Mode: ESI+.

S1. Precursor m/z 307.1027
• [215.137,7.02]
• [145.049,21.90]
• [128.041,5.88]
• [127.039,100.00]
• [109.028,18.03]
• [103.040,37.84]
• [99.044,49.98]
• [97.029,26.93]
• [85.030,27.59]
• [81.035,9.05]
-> Ion formula C12H19O9+; adduct and structure open. Elutes at 71 s.
Peaks:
- m/z 145.049 C6H9O4+
- m/z 127.039 C6H7O3+
- m/z 109.028 C6H5O2+
- m/z 103.040 C4H7O3+
- m/z 99.044 C5H7O2+
- m/z 97.029 C5H5O2+
Candidates, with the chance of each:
- CC(O)(CC(=O)O)CC(=O)OCC1OC(O)C(O)C(O)C1O as [M+H-H2O]+, p=0.30
- OCC1=CC(O)C(O)C(OC2C(CO)OC(O)C(O)C2O)O1 as [M+H-H2O]+, p=0.04
- CC(=O)OCC1OC(OC2COC(=O)C2)C(O)C(O)C1O as [M+H]+ (in silico), p=0.04
- none of these, p=0.62

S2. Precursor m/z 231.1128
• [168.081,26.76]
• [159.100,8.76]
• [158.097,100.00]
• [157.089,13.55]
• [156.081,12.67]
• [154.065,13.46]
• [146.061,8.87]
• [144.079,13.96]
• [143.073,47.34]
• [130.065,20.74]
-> [M+H]+ of Tetrahydroharman-3-carboxylic acid (C13H14N2O2); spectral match. CC1NC(C(=O)O)Cc2c1[nH]c1ccccc21. Belongs to Alkaloids and derivatives > Harmala alkaloids. Elutes at 115 s.
Peaks:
- m/z 168.081 C12H10N+
- m/z 158.097 C11H12N+
- m/z 157.089 C11H11N+•
- m/z 156.081 C11H10N+
- m/z 154.065 C11H8N+
- m/z 146.061 C9H8NO+
- m/z 143.073 C10H9N+•
- m/z 130.065 C9H8N+ indolylmethyl (quinolinium)

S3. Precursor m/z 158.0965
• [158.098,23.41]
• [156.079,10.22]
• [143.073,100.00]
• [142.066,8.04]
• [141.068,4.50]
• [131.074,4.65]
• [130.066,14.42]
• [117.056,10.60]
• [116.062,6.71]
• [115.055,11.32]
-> Ion formula C11H12N+; adduct and structure open. Possibly formed in the source. Elutes at 117 s.
Peaks:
- m/z 158.098 C11H12N+ precursor
- m/z 143.073 C10H9N+•
- m/z 130.066 C9H8N+
- m/z 115.055 C9H7+

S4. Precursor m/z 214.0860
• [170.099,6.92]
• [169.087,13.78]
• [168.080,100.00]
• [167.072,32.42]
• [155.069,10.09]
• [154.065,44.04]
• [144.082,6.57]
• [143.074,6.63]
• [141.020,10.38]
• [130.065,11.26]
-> C13H12NO2+; most likely C13H11NO2 as [M+H]+. No structure assigned. Elutes at 118 s.
Peaks:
- m/z 168.080 C12H10N+
- m/z 167.072 C12H9N+•
- m/z 154.065 C11H8N+
- m/z 144.082 C10H10N+
- m/z 130.065 C9H8N+
Candidates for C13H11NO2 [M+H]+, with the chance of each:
- 5-(1H-indol-3-yl)penta-2,4-dienoic acid, O=C(O)C=CC=Cc1c[nH]c2ccccc12, p=0.05
- 2-(3H-pyrrolo[1,2-a]indol-3-yl)acetic acid, O=C(O)CC1C=Cn2c1cc1ccccc12, p=0.05
- none of these, p=0.90

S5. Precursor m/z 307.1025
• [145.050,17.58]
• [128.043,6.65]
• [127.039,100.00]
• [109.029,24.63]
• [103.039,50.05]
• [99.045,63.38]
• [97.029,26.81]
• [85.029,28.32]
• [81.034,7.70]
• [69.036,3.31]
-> Ion formula C12H19O9+; adduct and structure open. Elutes at 124 s.
Peaks:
- m/z 145.050 C6H9O4+
- m/z 127.039 C6H7O3+
- m/z 109.029 C6H5O2+
- m/z 103.039 C4H7O3+
- m/z 99.045 C5H7O2+
- m/z 97.029 C5H5O2+
- m/z 85.029 C4H5O2+
- m/z 81.034 C5H5O+
Candidates, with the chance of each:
- CC(O)(CC(=O)O)CC(=O)OCC1OC(O)C(O)C(O)C1O as [M+H-H2O]+, p=0.30
- OCC1=CC(O)C(O)C(OC2C(CO)OC(O)C(O)C2O)O1 as [M+H-H2O]+, p=0.04
- CC(=O)OCC1OC(OC2COC(=O)C2)C(O)C(O)C1O as [M+H]+ (in silico), p=0.04
- none of these, p=0.62

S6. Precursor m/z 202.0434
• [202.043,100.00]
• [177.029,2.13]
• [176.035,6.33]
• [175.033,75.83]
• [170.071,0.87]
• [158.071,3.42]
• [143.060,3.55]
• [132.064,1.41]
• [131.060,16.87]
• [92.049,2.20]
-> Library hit: Thiabendazole; C10H7N3S; [M+H]+; c12ccccc1[nH]c(-c1cscn1)n2. Isomers are not excluded. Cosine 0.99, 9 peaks. Elutes at 128 s.
Peaks:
- m/z 202.043 C10H8N3S+ precursor
- m/z 175.033 C9H7N2S+
- m/z 170.071 C10H8N3+
- m/z 158.071 C9H8N3+
- m/z 143.060 C9H7N2+
- m/z 131.060 C8H7N2+
- m/z 92.049 C6H6N+

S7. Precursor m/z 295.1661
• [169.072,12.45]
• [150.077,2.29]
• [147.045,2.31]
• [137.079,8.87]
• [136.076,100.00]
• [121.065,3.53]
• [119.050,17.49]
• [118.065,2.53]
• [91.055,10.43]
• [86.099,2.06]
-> [M+H]+, C15H22N2O4, CC(C)CC(NC(=O)C(N)Cc1ccc(O)cc1)C(=O)O, H-Tyr-Leu-OH [level 2] The isomer H-Tyr-Ile-OH (CCC(C)C(NC(=O)C(N)Cc1ccc(O)cc1)C(=O)O) fits about as well. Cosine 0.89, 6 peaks. Elutes at 132 s.
Peaks:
- m/z 150.077 C5H12NO4+
- m/z 147.045 C9H7O2+
- m/z 136.076 C8H10NO+
- m/z 121.065 C8H9O+
- m/z 119.050 C8H7O+
- m/z 91.055 C7H7+

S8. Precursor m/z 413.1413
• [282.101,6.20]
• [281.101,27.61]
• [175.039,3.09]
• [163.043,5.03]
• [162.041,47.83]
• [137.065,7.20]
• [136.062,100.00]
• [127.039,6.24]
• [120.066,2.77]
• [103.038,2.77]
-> Level 2: N6-Threonylcarbamoyladenosine | C15H20N6O8 | [M+H]+ | CC(O)C(NC(=O)Nc1ncnc2c1ncn2C1OC(CO)C(O)C1O)C(=O)O Regioisomers cannot be ruled out by MS2. Compound class: Purine nucleosides. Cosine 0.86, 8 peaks. Elutes at 147 s.
Peaks:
- m/z 281.101 C12H15N3O5+•
- m/z 136.062 C5H6N5+ protonated adenine
- m/z 120.066 C4H10NO3+ (*NC(C(=O)O)C(C)O)

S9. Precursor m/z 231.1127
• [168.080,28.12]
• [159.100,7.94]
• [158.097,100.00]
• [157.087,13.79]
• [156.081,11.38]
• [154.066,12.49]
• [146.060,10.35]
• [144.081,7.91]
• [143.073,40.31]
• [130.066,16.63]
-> Putatively Tetrahydroharman-3-carboxylic acid (C13H14N2O2, [M+H]+): C(=O)(O)C1Cc2c([nH]c3ccccc23)C(C)N1 Regioisomers cannot be ruled out by MS2. Compound class: Harmala alkaloids. Elutes at 161 s.
Peaks:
- m/z 168.080 C12H10N+
- m/z 158.097 C11H12N+
- m/z 156.081 C11H10N+
- m/z 154.066 C11H8N+
- m/z 146.060 C9H8NO+
- m/z 144.081 C10H10N+
- m/z 143.073 C10H9N+•

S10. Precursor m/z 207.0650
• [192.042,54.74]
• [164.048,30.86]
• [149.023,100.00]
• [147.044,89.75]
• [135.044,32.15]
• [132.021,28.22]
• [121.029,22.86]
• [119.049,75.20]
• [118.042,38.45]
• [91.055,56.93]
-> Ion formula C11H11O4+; adduct and structure open. Likely class: Cinnamic acids and derivatives. Elutes at 187 s.
Peaks:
- m/z 192.042 C10H8O4+•
- m/z 164.048 C9H8O3+•
- m/z 149.023 C8H5O3+
- m/z 147.044 C9H7O2+
- m/z 135.044 C8H7O2+
- m/z 121.029 C7H5O2+
- m/z 119.049 C8H7O+
- m/z 118.042 C8H6O+•
- m/z 91.055 C7H7+

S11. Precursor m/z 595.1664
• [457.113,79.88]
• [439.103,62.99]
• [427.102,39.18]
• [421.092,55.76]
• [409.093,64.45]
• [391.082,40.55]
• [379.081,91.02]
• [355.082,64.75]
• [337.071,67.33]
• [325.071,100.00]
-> [M+H]+, C27H30O15, O=c1cc(-c2ccc(O)cc2)oc2c(C3OC(CO)C(O)C(O)C3O)c(O)c(C3OC(CO)C(O)C(O)C3O)c(O)c12, Vicenin 2 [level 2] Alternative with the same formula: 5,7-dihydroxy-3-(4-hydroxyphenyl)-6,8-bis[3,4,5-trihydroxy-6-(hydroxymethyl)oxan-2-yl]chromen-4-one (O=c1c(-c2ccc(O)cc2)coc2c(C3OC(CO)C(O)C(O)C3O)c(O)c(C3OC(CO)C(O)C(O)C3O)c(O)c12). Class: Phenylpropanoids and polyketides / Flavonoids. Elutes at 202 s.
Peaks:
- m/z 457.113 C23H21O10+
- m/z 427.102 C22H19O9+
- m/z 355.082 C19H15O7+
- m/z 337.071 C19H13O6+
- m/z 325.071 C18H13O6+

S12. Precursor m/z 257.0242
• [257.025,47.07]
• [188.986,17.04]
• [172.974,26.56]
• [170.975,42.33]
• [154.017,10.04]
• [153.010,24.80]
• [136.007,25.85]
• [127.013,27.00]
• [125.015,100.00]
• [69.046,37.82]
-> No annotation. Elutes at 222 s.

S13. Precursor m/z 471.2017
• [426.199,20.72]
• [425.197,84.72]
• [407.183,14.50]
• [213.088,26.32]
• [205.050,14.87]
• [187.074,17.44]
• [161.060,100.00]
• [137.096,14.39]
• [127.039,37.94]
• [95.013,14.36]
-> Limonin, CC1(C)OC2CC(=O)OCC23C1CC(=O)C1(C)C3CCC2(C)C(c3ccoc3)OC(=O)C3OC321 or a close isomer (C26H30O8, [M+H]+). Elutes at 227 s.
Peaks:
- m/z 425.197 C25H29O6+
- m/z 205.050 C11H9O4+
- m/z 161.060 C10H9O2+
- m/z 137.096 C9H13O+
- m/z 127.039 C6H7O3+
- m/z 95.013 C5H3O2+
Candidates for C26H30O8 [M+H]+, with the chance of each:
- Limonin, CC1(C)OC2CC(=O)OCC23C1CC(=O)C1(C)C3CCC2(C)C(c3ccoc3)OC(=O)C3OC321, p=0.46
- none of these, p=0.54

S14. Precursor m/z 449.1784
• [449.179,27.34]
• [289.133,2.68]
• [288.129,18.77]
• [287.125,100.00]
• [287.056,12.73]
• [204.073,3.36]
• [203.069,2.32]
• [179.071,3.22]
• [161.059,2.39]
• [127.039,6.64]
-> C21H30NaO9+; most likely C21H30O9 as [M+Na]+. No structure assigned. Elutes at 230 s.
Peaks:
- m/z 449.179 C21H30NaO9+ precursor
- m/z 287.125 C15H20NaO4+
- m/z 127.039 C6H7O3+

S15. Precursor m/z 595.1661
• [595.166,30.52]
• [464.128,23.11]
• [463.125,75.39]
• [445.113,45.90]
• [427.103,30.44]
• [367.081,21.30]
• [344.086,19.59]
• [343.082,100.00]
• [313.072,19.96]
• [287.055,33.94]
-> Ion formula C27H31O15+; adduct and structure open. Likely class: Flavonoids. Elutes at 232 s.
Peaks:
- m/z 595.166 C27H31O15+ precursor
- m/z 463.125 C22H23O11+
- m/z 445.113 C22H21O10+
- m/z 427.103 C22H19O9+
- m/z 367.081 C20H15O7+
- m/z 343.082 C18H15O7+
- m/z 313.072 C17H13O6+
- m/z 287.055 C15H11O6+

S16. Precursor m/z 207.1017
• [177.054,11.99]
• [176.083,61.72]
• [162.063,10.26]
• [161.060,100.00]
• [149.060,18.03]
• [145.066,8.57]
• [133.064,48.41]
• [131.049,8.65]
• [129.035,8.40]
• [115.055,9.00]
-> Ion formula C12H15O3+; adduct and structure open. Elutes at 254 s.
Peaks:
- m/z 177.054 C10H9O3+
- m/z 176.083 C11H12O2+•
- m/z 161.060 C10H9O2+
- m/z 149.060 C9H9O2+
- m/z 133.064 C9H9O+
- m/z 131.049 C9H7O+
- m/z 115.055 C9H7+

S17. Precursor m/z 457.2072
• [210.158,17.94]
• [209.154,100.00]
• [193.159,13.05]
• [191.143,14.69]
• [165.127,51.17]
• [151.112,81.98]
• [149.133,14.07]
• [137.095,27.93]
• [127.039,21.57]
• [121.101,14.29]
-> Ion formula C22H33O10+; adduct and structure open. Elutes at 256 s.
Peaks:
- m/z 209.154 C13H21O2+
- m/z 193.159 C13H21O+
- m/z 191.143 C13H19O+
- m/z 165.127 C11H17O+
- m/z 151.112 C10H15O+
- m/z 149.133 C11H17+
- m/z 137.095 C9H13O+
- m/z 127.039 C6H7O3+
- m/z 121.101 C9H13+

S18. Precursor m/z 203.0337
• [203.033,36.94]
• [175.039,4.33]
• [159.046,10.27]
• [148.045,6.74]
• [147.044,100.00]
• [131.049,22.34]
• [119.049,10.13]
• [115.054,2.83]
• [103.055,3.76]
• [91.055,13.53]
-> Ion formula C11H7O4+; adduct and structure open. Likely class: Coumarins and derivatives. Elutes at 274 s.
Peaks:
- m/z 203.033 C11H7O4+ precursor
- m/z 175.039 C10H7O3+
- m/z 147.044 C9H7O2+
- m/z 131.049 C9H7O+
- m/z 119.049 C8H7O+

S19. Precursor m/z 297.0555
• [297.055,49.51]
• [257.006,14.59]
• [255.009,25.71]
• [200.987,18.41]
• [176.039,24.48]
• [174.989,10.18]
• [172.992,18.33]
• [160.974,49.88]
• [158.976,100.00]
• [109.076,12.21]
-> [M+H]+ of imazalil (C14H14Cl2N2O); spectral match. C=CCOC(Cn1ccnc1)c1ccc(Cl)cc1Cl. Compound class: Benzene and substituted derivatives. Elutes at 293 s.
Peaks:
- m/z 297.055 C14H15Cl2N2O+ precursor
- m/z 255.009 C11H9Cl2N2O+
- m/z 200.987 C9H7Cl2O+
- m/z 176.039 C11H9Cl+•
- m/z 172.992 C8H7Cl2+
- m/z 158.976 C7H5Cl2+
- m/z 109.076 C6H9N2+

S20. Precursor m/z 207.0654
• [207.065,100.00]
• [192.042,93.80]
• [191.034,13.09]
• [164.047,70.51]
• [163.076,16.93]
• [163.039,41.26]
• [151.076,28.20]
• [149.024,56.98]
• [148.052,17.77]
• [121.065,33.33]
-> [M+H]+ of Citropten (C11H10O4); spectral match. c12ccc(=O)oc1cc(OC)cc2OC. Compound class: Phenylpropanoids and polyketides / Coumarins and derivatives. Elutes at 306 s.
Peaks:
- m/z 207.065 C11H11O4+ precursor
- m/z 192.042 C10H8O4+•
- m/z 191.034 C10H7O4+
- m/z 164.047 C9H8O3+•
- m/z 163.076 C10H11O2+
- m/z 163.039 C9H7O3+
- m/z 151.076 C9H11O2+
- m/z 149.024 C8H5O3+
- m/z 148.052 C9H8O2+•
- m/z 121.065 C8H9O+

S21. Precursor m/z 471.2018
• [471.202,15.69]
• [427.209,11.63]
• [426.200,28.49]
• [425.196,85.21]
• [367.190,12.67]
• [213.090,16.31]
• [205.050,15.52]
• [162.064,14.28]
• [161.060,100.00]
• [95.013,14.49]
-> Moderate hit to Limonin, CC1(C)OC2CC(=O)OCC23C1CC(=O)C1(C)C3CCC2(C)C(c3ccoc3)OC(=O)C3OC321; C26H30O8 as [M+H]+. The formula is firmer than the structure. Elutes at 332 s.
Peaks:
- m/z 471.202 C26H31O8+ precursor
- m/z 425.196 C25H29O6+
- m/z 367.190 C23H27O4+
- m/z 213.090 C14H13O2+
- m/z 205.050 C11H9O4+
- m/z 161.060 C10H9O2+
- m/z 95.013 C5H3O2+

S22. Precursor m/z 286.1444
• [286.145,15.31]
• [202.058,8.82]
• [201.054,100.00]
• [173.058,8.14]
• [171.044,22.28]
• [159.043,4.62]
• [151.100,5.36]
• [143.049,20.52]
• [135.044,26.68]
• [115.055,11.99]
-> C17H19NO3, seen as [M+H]+. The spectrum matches Piperine, O=C(C=CC=Cc1ccc2c(c1)OCO2)N1CCCCC1 (MSI level 2). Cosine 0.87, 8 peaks. Elutes at 363 s.
Peaks:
- m/z 286.145 C17H20NO3+ precursor
- m/z 201.054 C12H9O3+ (*C(=O)C=CC=Cc1ccc2c(c1)OCO2)
- m/z 171.044 C11H7O2+
- m/z 159.043 C10H7O2+
- m/z 143.049 C10H7O+
- m/z 135.044 C8H7O2+

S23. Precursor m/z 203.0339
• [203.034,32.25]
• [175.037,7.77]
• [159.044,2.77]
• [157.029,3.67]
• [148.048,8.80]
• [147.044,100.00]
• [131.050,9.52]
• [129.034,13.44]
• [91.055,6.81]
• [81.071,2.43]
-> Ion formula C11H7O4+; adduct and structure open. Likely class: Coumarins and derivatives. Elutes at 379 s.
Peaks:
- m/z 203.034 C11H7O4+ precursor
- m/z 147.044 C9H7O2+
- m/z 131.050 C9H7O+
- m/z 129.034 C9H5O+

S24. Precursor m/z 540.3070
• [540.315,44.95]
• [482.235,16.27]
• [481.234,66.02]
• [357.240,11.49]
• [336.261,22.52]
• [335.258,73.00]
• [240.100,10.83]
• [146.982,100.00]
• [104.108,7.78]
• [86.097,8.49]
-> C26H48NNaO7P+; most likely C26H48NO7P as [M+Na]+. No structure assigned. Likely class: Glycerophospholipids. Elutes at 386 s.
Peaks:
- m/z 481.234 C23H39NaO7P+
- m/z 335.258 C21H35O3+
- m/z 146.982 C2H5NaO4P+
- m/z 104.108 C5H14NO+
- m/z 86.097 C5H12N+

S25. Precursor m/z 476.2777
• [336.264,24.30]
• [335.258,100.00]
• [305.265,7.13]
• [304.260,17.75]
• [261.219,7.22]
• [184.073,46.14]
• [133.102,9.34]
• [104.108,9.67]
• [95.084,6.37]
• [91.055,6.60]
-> Ion formula C23H43NO7P+; adduct and structure open. Likely class: Glycerophospholipids. Elutes at 391 s.
Peaks:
- m/z 335.258 C21H35O3+
- m/z 184.073 C5H15NO4P+
- m/z 133.102 C10H13+
- m/z 91.055 C7H7+

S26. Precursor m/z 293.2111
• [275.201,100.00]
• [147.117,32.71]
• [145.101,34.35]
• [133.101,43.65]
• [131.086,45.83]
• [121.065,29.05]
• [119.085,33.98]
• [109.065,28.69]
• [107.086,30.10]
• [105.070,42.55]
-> C18H29O3+; most likely C18H28O3 as [M+H]+. No structure assigned. Elutes at 393 s.
Peaks:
- m/z 275.201 C18H27O2+
- m/z 147.117 C11H15+
- m/z 145.101 C11H13+
- m/z 133.101 C10H13+
- m/z 131.086 C10H11+
- m/z 121.065 C8H9O+
- m/z 119.085 C9H11+
- m/z 109.065 C7H9O+
- m/z 107.086 C8H11+
- m/z 105.070 C8H9+
Candidates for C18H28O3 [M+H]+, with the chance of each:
- 10-OPDA, CCC=CCC1C=CC(=O)C1CCCCCCCC(=O)O, p=0.11
- 8-[3-oxo-2-[(E)-pent-2-enyl]cyclopenten-1-yl]octanoic acid, CCC=CCC1=C(CCCCCCCC(=O)O)CCC1=O, p=0.11
- none of these, p=0.78

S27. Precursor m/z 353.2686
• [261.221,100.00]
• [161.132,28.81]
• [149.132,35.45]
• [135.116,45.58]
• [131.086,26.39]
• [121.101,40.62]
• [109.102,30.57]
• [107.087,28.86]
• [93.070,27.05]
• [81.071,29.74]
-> C21H37O4+; most likely C21H36O4 as [M+H]+. No structure assigned. Elutes at 407 s.
Peaks:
- m/z 261.221 C18H29O+
- m/z 161.132 C12H17+
- m/z 149.132 C11H17+
- m/z 135.116 C10H15+
- m/z 131.086 C10H11+
- m/z 121.101 C9H13+
- m/z 109.102 C8H13+
- m/z 107.087 C8H11+
- m/z 93.070 C7H9+
- m/z 81.071 C6H9+

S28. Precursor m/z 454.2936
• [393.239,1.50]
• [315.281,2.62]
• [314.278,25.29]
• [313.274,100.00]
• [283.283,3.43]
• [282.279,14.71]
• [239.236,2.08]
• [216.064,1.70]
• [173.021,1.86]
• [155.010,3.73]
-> Fragments are those of a lysophosphatidylethanolamine. Mass fits LPE 16:0, C21H44NO7P, as [M+H]+. Elutes at 418 s.
Peaks:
- m/z 313.274 C19H37O3+
- m/z 282.279 C18H36NO+

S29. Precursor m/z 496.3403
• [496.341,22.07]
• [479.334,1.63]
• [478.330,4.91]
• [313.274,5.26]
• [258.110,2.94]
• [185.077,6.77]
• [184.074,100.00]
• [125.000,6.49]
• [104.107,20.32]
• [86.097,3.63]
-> LPC 16:0, C24H50NO7P, [M+H]+; lysophosphatidylcholine by its class-specific fragments. The spectrum gives chain length, not branching or attachment site. Elutes at 421 s.
Peaks:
- m/z 496.341 C24H51NO7P+ precursor
- m/z 478.330 C24H49NO6P+
- m/z 313.274 C19H37O3+
- m/z 184.074 C5H15NO4P+
- m/z 125.000 C2H6O4P+
- m/z 104.107 C5H14NO+

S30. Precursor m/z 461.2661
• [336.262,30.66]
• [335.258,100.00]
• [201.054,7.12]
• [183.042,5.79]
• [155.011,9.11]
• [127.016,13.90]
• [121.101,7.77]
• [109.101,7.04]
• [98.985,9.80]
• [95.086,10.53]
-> C23H42O7P+; most likely C23H41O7P as [M+H]+. No structure assigned. Likely class: Glycerophospholipids. Elutes at 425 s.
Peaks:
- m/z 335.258 C21H35O3+
- m/z 183.042 C5H12O5P+
- m/z 155.011 C3H8O5P+
- m/z 127.016 C2H8O4P+
- m/z 121.101 C9H13+
- m/z 109.101 C8H13+
- m/z 98.985 H4O4P+
- m/z 95.086 C7H11+
Candidates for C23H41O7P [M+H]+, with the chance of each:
- CCC=CCC=CCC=CCCCCCCCC(=O)OCC(O)COP(=O)(O)OCC, p=0.44
- CCC=CCC=CCC=CCCCCCCCC(=O)OC(CO)COP(=O)(O)OCC (in silico), p=0.04
- none of these, p=0.52

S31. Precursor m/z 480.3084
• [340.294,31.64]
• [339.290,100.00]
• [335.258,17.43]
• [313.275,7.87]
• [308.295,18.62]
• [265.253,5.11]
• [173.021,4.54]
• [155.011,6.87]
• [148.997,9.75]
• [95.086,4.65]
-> LPE 18:1, C23H46NO7P, [M+H]+; lysophosphatidylethanolamine by its class-specific fragments. The chain is known only by its carbons and double bonds. Elutes at 428 s.
Peaks:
- m/z 339.290 C21H39O3+
- m/z 335.258 C21H35O3+
- m/z 313.275 C19H37O3+
- m/z 308.295 C20H38NO+
- m/z 265.253 C18H33O+
- m/z 173.021 C3H10O6P+
- m/z 155.011 C3H8O5P+
- m/z 95.086 C7H11+

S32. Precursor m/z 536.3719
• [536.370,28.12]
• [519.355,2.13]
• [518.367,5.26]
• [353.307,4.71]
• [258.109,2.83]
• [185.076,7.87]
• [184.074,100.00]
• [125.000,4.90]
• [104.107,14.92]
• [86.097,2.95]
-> Fragments are those of a lysophosphatidylcholine. Mass fits LPC 19:1, C27H54NO7P, as [M+H]+. The chain is known only by its carbons and double bonds. Elutes at 445 s.
Peaks:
- m/z 536.370 C27H55NO7P+ precursor
- m/z 184.074 C5H15NO4P+
- m/z 125.000 C2H6O4P+
- m/z 104.107 C5H14NO+

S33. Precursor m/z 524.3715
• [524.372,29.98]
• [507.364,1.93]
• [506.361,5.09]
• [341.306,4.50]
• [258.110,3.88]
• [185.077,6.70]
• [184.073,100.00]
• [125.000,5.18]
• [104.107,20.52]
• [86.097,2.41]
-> [M+H]+ of LPC 18:0, C26H54NO7P (rule-based lipid annotation). Branching and the place of the chain on the backbone are not determined. Elutes at 459 s.
Peaks:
- m/z 524.372 C26H55NO7P+ precursor
- m/z 506.361 C26H53NO6P+
- m/z 341.306 C21H41O3+
- m/z 184.073 C5H15NO4P+
- m/z 125.000 C2H6O4P+
- m/z 104.107 C5H14NO+

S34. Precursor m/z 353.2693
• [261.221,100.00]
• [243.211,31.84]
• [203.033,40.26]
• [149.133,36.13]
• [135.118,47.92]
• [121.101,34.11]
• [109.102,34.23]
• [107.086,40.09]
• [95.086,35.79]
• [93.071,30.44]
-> C21H37O4+; most likely C21H36O4 as [M+H]+. No structure assigned. Elutes at 465 s.
Peaks:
- m/z 261.221 C18H29O+
- m/z 243.211 C18H27+
- m/z 149.133 C11H17+
- m/z 135.118 C10H15+
- m/z 121.101 C9H13+
- m/z 109.102 C8H13+
- m/z 107.086 C8H11+
- m/z 95.086 C7H11+
- m/z 93.071 C7H9+

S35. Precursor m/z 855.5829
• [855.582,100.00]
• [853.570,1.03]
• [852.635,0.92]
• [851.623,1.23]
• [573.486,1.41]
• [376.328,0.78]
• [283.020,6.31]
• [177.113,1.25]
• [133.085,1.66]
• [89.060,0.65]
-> No confident match or formula. Elutes at 549 s.

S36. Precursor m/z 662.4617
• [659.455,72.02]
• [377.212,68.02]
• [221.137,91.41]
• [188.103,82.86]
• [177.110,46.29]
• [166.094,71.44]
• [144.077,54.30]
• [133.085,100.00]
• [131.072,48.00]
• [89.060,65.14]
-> Not annotated. Elutes at 573 s.

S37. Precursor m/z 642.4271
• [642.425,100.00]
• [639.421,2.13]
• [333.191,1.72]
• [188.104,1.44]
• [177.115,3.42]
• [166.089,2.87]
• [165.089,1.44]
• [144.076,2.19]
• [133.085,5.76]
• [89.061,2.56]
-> Not annotated. Elutes at 574 s.

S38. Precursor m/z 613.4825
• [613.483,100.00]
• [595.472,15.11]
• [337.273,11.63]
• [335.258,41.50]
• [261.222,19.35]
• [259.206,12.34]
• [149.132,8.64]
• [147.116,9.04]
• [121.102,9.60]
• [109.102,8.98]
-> Ion formula C39H65O5+; adduct and structure open. Elutes at 576 s.
Peaks:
- m/z 613.483 C39H65O5+ precursor
- m/z 595.472 C39H63O4+
- m/z 337.273 C21H37O3+
- m/z 335.258 C21H35O3+
- m/z 261.222 C18H29O+
- m/z 259.206 C18H27O+
- m/z 149.132 C11H17+
- m/z 147.116 C11H15+
- m/z 121.102 C9H13+
- m/z 109.102 C8H13+

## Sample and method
Source given for the study: food metagenome
Acquired on: maXis
Sample metadata: material: Lemon_peel; method: C18 reverse phase UHPLC, ESI positive, Bruker maXis impact HD; setting: solid material, frozen; extract: ethanol-water (19:1); food category: food_source_plant
Data set: GFOP - Food - Beverage - Data set 1
Accession: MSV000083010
